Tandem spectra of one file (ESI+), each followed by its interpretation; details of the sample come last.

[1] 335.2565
69.0700:6[C5H9+] 71.0856:9[C5H11+] 81.0698:7[C6H9+] 83.0855:3 93.0698:4[C7H9+] 95.0855:6[C7H11+] 97.0648:3 99.0804:7[C6H11O+] 105.0698:5[C8H9+] 107.0855:5[C8H11+] 109.0648:16[C7H9O+] 109.1011:4 119.0855:7[C9H11+] 121.1012:5[C9H13+] 123.1168:3 131.0854:3 133.1012:6[C10H13+] 135.0803:3 135.1167:4[C10H15+] 145.1012:4[C11H13+] 147.1168:6[C11H15+] 149.1324:3 159.1166:3 161.1324:6[C12H17+] 163.1118:5[C11H15O+] 165.1274:100[C11H17O+] 175.1480:3 177.1274:7[C12H17O+] 179.1429:4 201.1638:3 219.1740:5[C15H23O+] 261.1843:3 279.1952:12[C17H27O3+ (C4H8 lost)] 289.2522:13[C20H33O+ (CH2O2 lost)] 317.2471:41[C21H33O2+ (H2O lost)] 335.2575:48[C21H35O3+ (precursor)]
Result: Ion formula C21H35O3+; adduct and structure open. (p = 0.99). It comes off at 446 s.

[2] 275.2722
55.0546:9[C4H7+] 57.0702:15[C4H9+] 67.0544:17[C5H7+] 69.0699:27[C5H9+] 71.0855:14[C5H11+] 79.0541:4 81.0699:78[C6H9+] 83.0855:26[C6H11+] 85.1012:6[C6H13+] 93.0698:19[C7H9+] 95.0855:100[C7H11+] 97.1011:26[C7H13+] 107.0855:38[C8H11+] 109.1011:94[C8H13+] 111.1168:10[C8H15+] 121.1011:37[C9H13+] 123.1168:49[C9H15+] 125.1321:3 135.1167:61[C10H15+] 137.1325:17[C10H17+] 149.1325:96[C11H17+] 151.1481:11[C11H19+] 163.1480:75[C12H19+] 165.1638:11[C12H21+] 177.1637:31[C13H21+ (C7H14 lost)] 179.1793:11[C13H23+ (C7H12 lost)] 191.1793:15[C14H23+ (C6H12 lost)] 193.1949:7[C14H25+ (C6H10 lost)] 205.1949:15[C15H25+ (C5H10 lost)] 219.2107:20[C16H27+ (C4H8 lost)] 233.2263:3 275.2732:73[C20H35+ (precursor)]
Result: Ion formula C20H35+; adduct and structure open. (p = 1.00). It comes off at 459 s.

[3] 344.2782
57.0701:5[C4H9+] 67.0543:5[C5H7+] 69.0702:6[C5H9+] 74.0603:8[C3H8NO+] 76.0393:100[C2H6NO2+] 81.0700:8[C6H9+] 83.0854:18[C6H11+] 85.1094:4 90.0547:6[C3H8NO2+] 95.0857:8[C7H11+] 97.1013:7[C7H13+] 111.1168:10[C8H15+] 120.0653:11[C4H10NO3+] 121.1014:9[C9H13+] 135.1167:11[C10H15+] 149.1323:5[C11H17+] 297.8916:7
Result: Ion formula C19H38NO4+; adduct and structure open. (p = 1.00). It comes off at 456 s.

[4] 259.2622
55.0546:38[C4H7+] 57.0702:49[C4H9+] 62.0603:9 69.0700:98[C5H9+] 71.0856:38[C5H11+] 72.0445:8 81.0698:3 83.0855:90[C6H11+] 85.1012:22[C6H13+] 97.1012:100[C7H13+] 111.1169:39[C8H15+] 113.0708:3 125.1324:5[C9H17+] 149.0120:4 173.0235:3 177.0072:6 212.2370:7 230.2477:89 231.2509:22 240.2320:29 241.2359:14
Result: Likely formula C16H34O2 ([M+H]+, ion C16H35O2+). (p = 0.99). It comes off at 432 s.
Chance of each structure for C16H34O2 [M+H]+: hexadecane-1,8-diol, CCCCCCCCC(O)CCCCCCCO, p=0.05; hexadecane-1,9-diol, CCCCCCCC(O)CCCCCCCCO (in silico), p=0.04; hexadecane-1,15-diol, CC(O)CCCCCCCCCCCCCCO, p=0.04; not listed, p=0.87

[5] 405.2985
80.9477:3 95.0853:3[C7H11+] 105.0700:3[C8H9+] 107.0859:5[C8H11+] 121.1008:3[C9H13+] 123.1165:3 131.9781:2 141.0910:3 145.1014:35[C11H13+] 147.1174:2[C11H15+] 149.1326:16[C11H17+] 163.1497:3 189.1632:3 199.1485:4[C15H19+] 201.1639:11[C15H21+] 209.1345:4 212.1180:6 213.1638:10[C16H21+] 215.1787:18[C16H23+] 227.1426:3 227.1797:4[C17H23+] 245.1531:5[C16H21O2+] 309.2574:100[C23H33+ (C2H8O4 lost)] 319.2401:5 337.2524:19[C24H33O+ (CH8O3 lost)] 355.2631:43[C24H35O2+ (CH6O2 lost)] 369.2774:23[C25H37O2+ (2 H2O lost)] 373.2744:5[C24H37O3+ (CH4O lost)]
Result: Level 3: C25H40O4 | [M+H]+ | methyl (3alpha)-3-hydroxy-12-oxocholan-24-oate or isomer | COC(=O)CCC(C)C1CCC2C3CCC4CC(O)CCC4(C)C3CC(=O)C12C. It comes off at 447 s.

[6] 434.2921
69.0697:3 74.0061:6[C2H4NS+] 76.0218:4[C2H6NS+] 80.9477:4 85.1011:3 88.0393:3 89.0058:11[C3H5OS+] 95.0857:5[C7H11+] 114.0370:5[C5H8NS+] 120.0113:45[C3H6NO2S+] 122.0270:39[C3H8NO2S+] 132.0474:6[C5H10NOS+] 133.0318:12[C5H9O2S+] 140.0886:3 150.0584:5[C5H12NO2S+] 160.0427:18[C6H10NO2S+] 160.1267:3 161.0269:4[C6H9O3S+] 178.0523:3 179.0373:100[C6H11O4S+] 196.0638:53[C6H14NO4S+] 211.0679:3 237.2205:5[C16H29O+] 256.2619:5 258.8418:3 273.2235:3 313.2735:13[C19H37O3+] 326.2687:32[C19H36NO3+] 358.2396:20[C19H36NO3S+ (C3H8O2 lost)]
Result: Likely formula C22H43NO5S ([M+H]+, ion C22H44NO5S+). (p = 0.98). It comes off at 454 s.
Chance of each structure for C22H43NO5S [M+H]+: CCCCCCCCCCCCCCCC(=O)NC(CSCC(O)CO)C(=O)O, p=0.50; CCCCCCCCCCCCCCCC(=O)NC(CSC(CO)CO)C(=O)O, p=0.09; not listed, p=0.41

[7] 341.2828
81.0685:8 85.0633:11 95.0840:10 107.0838:5 109.0996:7 119.0839:3 121.0996:8 123.1150:4 133.1011:6[C10H13+] 135.1167:14[C10H15+] 145.1010:6[C11H13+] 147.1167:8[C11H15+] 149.1325:9[C11H17+] 159.1169:11[C12H15+] 161.1324:8[C12H17+] 163.1481:6[C12H19+] 173.1324:7[C13H17+] 175.1478:6[C13H19+] 177.1636:3 185.1321:4 187.1480:11[C14H19+] 189.1636:6[C14H21+] 199.1475:6[C15H19+] 201.1637:7[C15H21+] 203.1793:4 205.1585:4 213.1635:19[C16H21+] 215.1794:7[C16H23+] 227.1791:14[C17H23+] 229.1948:7[C17H25+] 241.1948:10[C18H25+] 243.2103:4[C18H27+ (C6H10O lost)] 245.1898:4 267.2103:5[C20H27+ (C4H10O lost)] 323.2728:100[C24H35+ (H2O lost)] 341.2836:67[C24H37O+ (precursor)]
Result: Ion formula C24H37O+; adduct and structure open. (p = 1.00). It comes off at 460 s.
Chance of each structure: CC(CCC=O)C1CCC2C3CCC4CC(O)CCC4(C)C3=CCC12C as [M+H-H2O]+, p=0.04; CC(=O)CCCC1CCC2C3CC=C4CC(O)CCC4(C)C3CCC12C as [M+H-H2O]+, p=0.03; Lithocholic acid, CC(CCC(=O)O)C1CCC2C3CCC4CC(O)CCC4(C)C3CCC12C as [M+H-2H2O]+, p=0.03; not listed, p=0.90

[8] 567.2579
237.1024:3 243.1491:7[C15H19N2O+] 249.1012:2 251.1170:12[C16H15N2O+] 253.1333:8[C16H17N2O+] 255.1488:77[C16H19N2O+] 257.1635:2 277.0978:8[C17H13N2O2+] 279.1128:7[C17H15N2O2+] 297.1229:50[C17H17N2O3+] 298.1308:7 323.1024:3 325.1186:7[C18H17N2O4+] 336.2065:3 362.1853:7[C22H24N3O2+] 388.2017:19[C24H26N3O2+] 451.2114:13[C28H27N4O2+] 465.2278:10[C29H29N4O2+] 466.2358:10 479.2458:14 480.2498:6 493.2556:6 494.2326:8[C32H32NO4+ (CH3N3O lost)] 495.2745:33[C31H35N4O2+ (C2O3 lost)] 503.2431:21[C32H31N4O2+ (CH2O2 + H2O lost)] 504.2265:5[C32H30N3O3+ (CH5NO2 lost)] 505.2598:6[C32H33N4O2+ (CH2O3 lost)] 507.2377:15[C31H31N4O3+ (C2H4O2 lost)] 509.2181:3 510.2260:6 521.2542:57[C32H33N4O3+ (CH2O2 lost)] 531.2353:10 538.2593:3 539.2646:100[C32H35N4O4+ (CO lost)] 549.2483:10[C33H33N4O4+ (H2O lost)] 567.2610:35[C33H35N4O5+ (precursor)]
Result: Likely formula C33H34N4O5 ([M+H]+, ion C33H35N4O5+). (p = 0.95). It comes off at 439 s.

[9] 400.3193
81.0698:24[C6H9+] 95.0855:41[C7H11+] 97.1010:7[C7H13+] 107.0853:8[C8H11+] 109.1012:31[C8H13+] 121.1012:23[C9H13+] 123.1168:20[C9H15+] 135.1168:45[C10H15+] 137.1324:9[C10H17+] 149.1326:58[C11H17+] 151.1476:6[C11H19+] 163.1481:35[C12H19+] 167.1069:12[C10H15O2+] 175.1476:7[C13H19+] 177.1636:30[C13H21+] 181.1223:15[C11H17O2+] 189.1640:16[C14H21+] 191.1796:15[C14H23+] 195.1379:26[C12H19O2+] 203.1796:15[C15H23+] 205.1584:8[C14H21O+] 209.1539:16[C13H21O2+] 217.1949:12[C16H25+] 221.1531:7[C14H21O2+] 223.1694:8[C14H23O2+] 231.2108:10[C17H27+] 235.1689:15[C15H23O2+] 245.2258:14[C18H29+] 249.1846:24[C16H25O2+] 263.2010:20[C17H27O2+] 289.2154:9[C19H29O2+] 299.2728:10[C22H35+] 303.2328:8[C20H31O2+ (C6H11N lost)] 323.2729:37[C24H35+ (C2H7NO2 lost)] 341.2834:35[C24H37O+ (C2H5NO lost)] 359.2939:100[C24H39O2+ (C2H3N lost)]
Result: Ion formula C26H42NO2+; adduct and structure open. (p = 0.97). It comes off at 460 s.

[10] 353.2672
69.0699:12[C5H9+] 71.0855:39[C5H11+] 81.0698:18[C6H9+] 83.0855:7[C6H11+] 93.0698:6[C7H9+] 95.0854:18[C7H11+] 99.0803:32[C6H11O+] 105.0698:9[C8H9+] 107.0856:7[C8H11+] 109.0648:13[C7H9O+] 109.1011:10[C8H13+] 119.0855:14[C9H11+] 121.1011:8[C9H13+] 123.1167:7[C9H15+] 133.1012:13[C10H13+] 135.1166:9[C10H15+] 139.1116:7[C9H15O+] 145.1011:7[C11H13+] 147.1167:10[C11H15+] 149.1324:6[C11H17+] 161.1324:13[C12H17+] 163.1116:8[C11H15O+] 165.1273:100[C11H17O+] 175.1481:10[C13H19+] 177.1273:11[C12H17O+] 189.1635:6[C14H21+] 209.1898:33[C14H25O+] 217.0495:9 219.1744:5[C15H23O+] 237.1845:6[C15H25O2+] 279.1952:15[C17H27O3+ (C4H10O lost)] 279.2675:6[C19H35O+ (C2H2O3 lost)] 289.2521:44[C20H33O+ (CH2O2 + H2O lost)] 307.2628:7[C20H35O2+ (CH2O2 lost)] 317.2470:81[C21H33O2+ (2 H2O lost)] 335.2574:93[C21H35O3+ (H2O lost)]
Result: Likely formula C21H36O4 ([M+H]+, ion C21H37O4+). (p = 0.91). It comes off at 446 s.

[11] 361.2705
68.0905:7 91.0435:6 94.1170:6 224.9931:8 319.2244:40[C18H32NaO3+ (C3H6 lost)] 361.2711:100[C21H38NaO3+ (precursor)]
Result: Ion formula C21H38NaO3+; adduct and structure open. Another ion of the same compound would help confirm this. (p = 0.95). It comes off at 450 s.

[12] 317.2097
109.1011:19[C8H13+] 116.0708:3 149.0957:2 189.1278:2 215.1430:2 243.2103:3 253.1949:5[C19H25+ (CH2O2 + H2O lost)] 271.2052:100[C19H27O+ (CH2O2 lost)] 299.2001:11[C20H27O2+ (H2O lost)] 317.2104:10[C20H29O3+ (precursor)]
Result: Ion formula C20H29O3+; adduct and structure open. (p = 1.00). It comes off at 426 s.

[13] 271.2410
57.0703:2[C4H9+] 67.0543:2[C5H7+] 69.0700:5[C5H9+] 81.0698:15[C6H9+] 83.0855:2[C6H11+] 93.0700:6[C7H9+] 95.0855:22[C7H11+] 97.1013:4[C7H13+] 105.0700:7[C8H9+] 107.0855:12[C8H11+] 109.1012:22[C8H13+] 119.0853:10[C9H11+] 121.1011:17[C9H13+] 123.1166:15[C9H15+] 133.1013:9[C10H13+] 135.1167:9[C10H15+] 137.1322:2[C10H17+] 145.1010:5[C11H13+] 147.1167:15[C11H15+] 149.1325:18[C11H17+] 159.1162:7[C12H15+] 161.1323:24[C12H17+] 163.1482:15[C12H19+] 173.1322:9[C13H17+ (C7H14 lost)] 175.1480:19[C13H19+ (C7H12 lost)] 177.1640:9[C13H21+ (C7H10 lost)] 187.1481:6[C14H19+ (C6H12 lost)] 189.1638:6[C14H21+ (C6H10 lost)] 201.1637:12[C15H21+ (C5H10 lost)] 207.0195:2 215.1791:18[C16H23+ (C4H8 lost)] 225.0309:2 229.1029:2 229.1950:6[C17H25+ (C3H6 lost)] 230.2472:5 271.2416:100[C20H31+ (precursor)]
Result: Ion formula C20H31+; adduct and structure open. (p = 1.00). It comes off at 440 s.

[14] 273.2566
57.0701:18[C4H9+] 62.0602:21 67.0545:5[C5H7+] 69.0700:21[C5H9+] 71.0856:14[C5H11+] 72.0444:13 81.0698:43[C6H9+] 83.0854:13[C6H11+] 90.0549:20 93.0699:6[C7H9+] 95.0854:63[C7H11+] 97.1011:18[C7H13+] 107.0857:31[C8H11+] 109.1011:54[C8H13+] 111.1171:24[C8H15+] 113.0710:26 119.0855:5[C9H11+] 121.1012:42[C9H13+] 123.1167:42[C9H15+] 135.1169:37[C10H15+] 137.1317:8[C10H17+] 147.1168:6[C11H15+] 149.1325:64[C11H17+] 155.9744:5 161.1326:14[C12H17+] 163.1480:63[C12H19+] 175.1486:13[C13H19+ (C7H14 lost)] 177.1640:36[C13H21+ (C7H12 lost)] 189.1638:18[C14H21+ (C6H12 lost)] 191.1793:20[C14H23+ (C6H10 lost)] 203.1788:22[C15H23+ (C5H10 lost)] 217.1953:22[C16H25+ (C4H8 lost)] 244.2635:28 245.2665:11 254.2476:27 273.2577:100[C20H33+ (precursor)]
Result: Ion formula C20H33+; adduct and structure open. (p = 1.00). It comes off at 448 s.

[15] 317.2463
57.0701:6[C4H9+] 67.0544:11[C5H7+] 69.0700:19[C5H9+] 81.0699:18[C6H9+] 83.0855:13[C6H11+] 93.0699:14[C7H9+] 95.0855:15[C7H11+] 105.0699:32[C8H9+] 107.0854:14[C8H11+] 109.1014:11[C8H13+] 119.0856:37[C9H11+] 121.0649:14[C8H9O+] 121.1011:13[C9H13+] 123.1169:7[C9H15+] 131.0858:10[C10H11+] 133.1010:25[C10H13+] 135.0807:15[C9H11O+] 135.1168:20[C10H15+] 145.1010:13[C11H13+] 147.1168:20[C11H15+] 149.1322:9[C11H17+] 159.1168:9[C12H15+] 161.1324:32[C12H17+] 163.1117:27[C11H15O+] 165.1269:7[C11H17O+] 173.1320:6[C13H17+] 175.1482:19[C13H19+] 177.1273:37[C12H17O+] 187.1482:7[C14H19+] 189.1638:12[C14H21+] 191.1427:7[C13H19O+] 271.2419:7[C20H31+ (CH2O2 lost)] 275.2004:6[C18H27O2+ (C3H6 lost)] 289.2520:34[C20H33O+ (CO lost)] 299.2364:9[C21H31O+ (H2O lost)] 317.2469:100[C21H33O2+ (precursor)]
Result: Ion formula C21H33O2+; adduct and structure open. (p = 0.99). It comes off at 446 s.

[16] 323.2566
69.0700:35[C5H9+] 81.0698:87[C6H9+] 83.0854:32[C6H11+] 93.0699:20[C7H9+] 95.0855:97[C7H11+] 97.1012:39[C7H13+] 99.0440:58[C5H7O2+] 107.0854:51[C8H11+] 109.1012:100[C8H13+] 111.1168:46[C8H15+] 121.1012:52[C9H13+] 123.1168:82[C9H15+] 133.1012:20[C10H13+] 135.1167:63[C10H15+] 137.1324:38[C10H17+] 145.1015:15[C11H13+] 147.1167:22[C11H15+] 149.1325:38[C11H17+] 159.1167:26[C12H15+] 161.1325:35[C12H17+] 163.1117:15[C11H15O+] 163.1481:29[C12H19+] 173.1323:16[C13H17+] 175.1482:20[C13H19+] 187.1480:32 191.1790:29[C14H23+] 193.1950:38[C14H25+] 199.1478:16 201.1637:14 213.1636:49 215.1796:17 227.1796:19[C17H23+ (C3H12O3 lost)] 229.1955:17[C17H25+ (C3H10O3 lost)] 235.1687:15[C15H23O2+ (C5H12O lost)] 269.2263:14[C20H29+ (3 H2O lost)] 305.2468:18[C20H33O2+ (H2O lost)]
Result: Ion formula C20H35O3+; adduct and structure open. (p = 1.00). It comes off at 459 s.

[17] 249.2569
55.0546:6[C4H7+] 57.0703:6[C4H9+] 63.0018:2 67.0544:43[C5H7+] 69.0700:17[C5H9+] 81.0699:77[C6H9+] 83.0855:17[C6H11+] 90.9769:2 95.0855:100[C7H11+] 97.1013:13[C7H13+] 102.0955:2 107.0855:4 109.1011:79[C8H13+] 111.1166:5[C8H15+] 123.1169:43[C9H15+] 137.1323:13[C10H17+] 143.0647:3 151.1488:4[C11H19+ (C7H14 lost)] 165.1641:6[C12H21+ (C6H12 lost)] 229.2797:3 249.2582:21[C18H33+ (precursor)]
Result: Ion formula C18H33+; adduct and structure open. (p = 1.00). It comes off at 457 s.

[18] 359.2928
67.0543:14[C5H7+] 81.0698:59[C6H9+] 83.0854:13[C6H11+] 93.0698:17[C7H9+] 95.0854:73[C7H11+] 97.1010:8[C7H13+] 107.0854:33[C8H11+] 109.1011:53[C8H13+] 121.1011:62[C9H13+] 123.1167:20[C9H15+] 133.1011:14[C10H13+] 135.1167:100[C10H15+] 147.1167:16[C11H15+] 149.1324:86[C11H17+] 153.0910:11[C9H13O2+] 161.1323:12[C12H17+] 163.1117:11[C11H15O+] 163.1480:46[C12H19+] 167.1065:14[C10H15O2+] 175.1480:14[C13H19+] 177.1273:23[C12H17O+] 177.1635:19[C13H21+] 181.1221:22[C11H17O2+] 189.1636:19[C14H21+] 191.1428:9[C13H19O+] 195.1377:40[C12H19O2+] 203.1792:14[C15H23+] 209.1532:15[C13H21O2+] 217.1948:9[C16H25+] 221.1533:8[C14H21O2+] 235.1689:13[C15H23O2+] 249.1846:19[C16H25O2+] 263.2002:15[C17H27O2+ (C7H12 lost)] 323.2730:10[C24H35+ (2 H2O lost)] 341.2837:7[C24H37O+ (H2O lost)] 359.2938:57[C24H39O2+ (precursor)]
Result: Ion formula C24H39O2+; adduct and structure open. (p = 1.00). It comes off at 459 s.

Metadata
Species: Mandrillus sphinx
Instrument: Q Exactive
Material: feces
Extract: 50% methanol
Method: LC-MS/MS, Q Exactive, DDA
Title: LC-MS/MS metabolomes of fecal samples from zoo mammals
